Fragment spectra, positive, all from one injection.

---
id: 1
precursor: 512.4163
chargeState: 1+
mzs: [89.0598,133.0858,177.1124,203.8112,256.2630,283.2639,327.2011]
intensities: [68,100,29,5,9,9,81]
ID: Likely formula C26H54O8 ([M+NH4]+, ion C26H58NO8+). Class: Organooxygen compounds. Estimated probability 0.95.
Structure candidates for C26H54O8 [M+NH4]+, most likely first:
Dodecylheptaglycol, CCCCCCCCCCCCOCCOCCOCCOCCOCCOCCOCCO: 0.30
CCCCCCCCCCC(C)OCCOCCOCCOCCOCCOCCOCCO (in silico): 0.05
other: 0.65
Annotated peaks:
m/z 89.0598 C4H9O2+
m/z 133.0858 C6H13O3+
m/z 177.1124 C8H17O4+
m/z 256.2630 C16H34NO+
m/z 327.2011 C14H31O8+

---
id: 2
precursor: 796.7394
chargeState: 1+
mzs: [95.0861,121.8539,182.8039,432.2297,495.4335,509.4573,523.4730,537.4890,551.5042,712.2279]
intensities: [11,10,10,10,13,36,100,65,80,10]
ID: triacylglycerol; TG 46:0; C49H94O6; [M+NH4]+.
Annotated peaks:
m/z 95.0861 C7H11+
m/z 509.4573 C32H61O4+
m/z 523.4730 C33H63O4+
m/z 537.4890 C34H65O4+
m/z 551.5042 C35H67O4+

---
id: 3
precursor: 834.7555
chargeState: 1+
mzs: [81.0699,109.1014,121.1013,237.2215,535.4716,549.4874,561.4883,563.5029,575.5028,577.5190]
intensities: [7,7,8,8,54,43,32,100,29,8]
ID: Level 3: TG 49:2 | C52H96O6 | [M+NH4]+.
Annotated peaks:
m/z 81.0699 C6H9+
m/z 109.1014 C8H13+
m/z 121.1013 C9H13+
m/z 237.2215 C16H29O+
m/z 535.4716 C34H63O4+
m/z 549.4874 C35H65O4+
m/z 561.4883 C36H65O4+
m/z 563.5029 C36H67O4+
m/z 575.5028 C37H67O4+
m/z 577.5190 C37H69O4+

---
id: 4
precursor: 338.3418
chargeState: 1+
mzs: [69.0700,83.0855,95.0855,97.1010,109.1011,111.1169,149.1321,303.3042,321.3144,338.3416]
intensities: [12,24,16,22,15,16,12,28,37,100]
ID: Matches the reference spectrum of FA 22:1 amide: C22H43NO, ion [M+H]+. The chain is known only by its carbons and double bonds. Compound class: fatty acid amide.
Annotated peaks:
m/z 69.0700 C5H9+
m/z 83.0855 C6H11+
m/z 95.0855 C7H11+
m/z 97.1010 C7H13+
m/z 109.1011 C8H13+
m/z 111.1169 C8H15+
m/z 149.1321 C11H17+
m/z 303.3042 C22H39+ (H2O + NH3 lost)
m/z 321.3144 C22H41O+ (NH3 lost)
m/z 338.3416 precursor

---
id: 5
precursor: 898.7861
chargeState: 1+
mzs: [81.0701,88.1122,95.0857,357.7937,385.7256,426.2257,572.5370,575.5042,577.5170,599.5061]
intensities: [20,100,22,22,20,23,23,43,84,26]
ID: Ion formula C57H104NO6+; adduct and structure open. Class: Glycerolipids. Estimated probability 1.00.
Annotated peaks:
m/z 81.0701 C6H9+
m/z 95.0857 C7H11+
m/z 575.5042 C37H67O4+
m/z 577.5170 C37H69O4+
m/z 599.5061 C39H67O4+

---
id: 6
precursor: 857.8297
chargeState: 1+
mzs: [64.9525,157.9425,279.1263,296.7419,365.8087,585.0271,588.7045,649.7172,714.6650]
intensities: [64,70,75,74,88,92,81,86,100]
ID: No annotation.

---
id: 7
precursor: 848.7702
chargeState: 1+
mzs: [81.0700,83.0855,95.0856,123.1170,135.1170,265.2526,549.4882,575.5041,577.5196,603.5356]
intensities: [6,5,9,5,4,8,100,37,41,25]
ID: Lipid: TG 50:2 (C53H98O6, [M+NH4]+).
Annotated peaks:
m/z 81.0700 C6H9+
m/z 83.0855 C6H11+
m/z 95.0856 C7H11+
m/z 123.1170 C9H15+
m/z 135.1170 C10H15+
m/z 265.2526 C18H33O+
m/z 549.4882 C35H65O4+
m/z 575.5041 C37H67O4+
m/z 577.5196 C37H69O4+
m/z 603.5356 C39H71O4+

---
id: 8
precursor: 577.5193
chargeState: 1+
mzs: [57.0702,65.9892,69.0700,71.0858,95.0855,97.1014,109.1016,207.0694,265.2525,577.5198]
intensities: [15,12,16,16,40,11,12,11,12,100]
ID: Likely formula C37H70O5 ([M+H-H2O]+, ion C37H69O4+). Class: Glycerolipids. Estimated probability 0.95.
Annotated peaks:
m/z 57.0702 C4H9+
m/z 69.0700 C5H9+
m/z 71.0858 C5H11+
m/z 95.0855 C7H11+
m/z 97.1014 C7H13+
m/z 109.1016 C8H13+
m/z 265.2525 C18H33O+
m/z 577.5198 precursor

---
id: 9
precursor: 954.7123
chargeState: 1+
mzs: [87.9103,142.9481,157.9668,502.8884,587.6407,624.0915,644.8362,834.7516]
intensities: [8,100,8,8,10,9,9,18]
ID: Not annotated.

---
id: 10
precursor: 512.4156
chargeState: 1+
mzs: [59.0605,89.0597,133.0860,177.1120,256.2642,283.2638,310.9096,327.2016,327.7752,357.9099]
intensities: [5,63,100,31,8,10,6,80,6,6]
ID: Likely formula C26H54O8 ([M+NH4]+, ion C26H58NO8+). Class: Organooxygen compounds. Estimated probability 0.94.
Structure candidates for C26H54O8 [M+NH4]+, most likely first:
Dodecylheptaglycol, CCCCCCCCCCCCOCCOCCOCCOCCOCCOCCOCCO: 0.30
CCCCCCCCCCC(C)OCCOCCOCCOCCOCCOCCOCCO (in silico): 0.05
other: 0.65
Annotated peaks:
m/z 89.0597 C4H9O2+
m/z 133.0860 C6H13O3+
m/z 177.1120 C8H17O4+
m/z 256.2642 C16H34NO+
m/z 327.2016 C14H31O8+

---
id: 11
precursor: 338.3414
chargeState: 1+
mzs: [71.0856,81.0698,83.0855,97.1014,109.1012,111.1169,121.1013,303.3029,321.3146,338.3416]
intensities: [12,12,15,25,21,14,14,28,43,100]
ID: FA 22:1 amide, C22H43NO, [M+H]+ (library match). Belongs to fatty acid amide.
Annotated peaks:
m/z 71.0856 C5H11+
m/z 81.0698 C6H9+
m/z 83.0855 C6H11+
m/z 97.1014 C7H13+
m/z 109.1012 C8H13+
m/z 111.1169 C8H15+
m/z 121.1013 C9H13+
m/z 321.3146 C22H41O+ (NH3 lost)
m/z 338.3416 precursor

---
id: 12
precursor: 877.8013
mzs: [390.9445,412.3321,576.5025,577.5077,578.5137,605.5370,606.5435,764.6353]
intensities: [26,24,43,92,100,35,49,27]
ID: No confident match or formula.

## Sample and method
Sample origin: Homo sapiens
Mass spectrometer: Thermo Q Exactive Orbitrap
Strain: 22Rv1
Material: prostate cancer cells
Genotype: THEM6 knockout 2 (CRISPR)
Extract: butanol-methanol 1:1
This injection: chromatography: Reversed phase; Acquity CSH C18 (100 x 2.1mm, 1.7um); condition: 22rv1_T6_KO2
Study: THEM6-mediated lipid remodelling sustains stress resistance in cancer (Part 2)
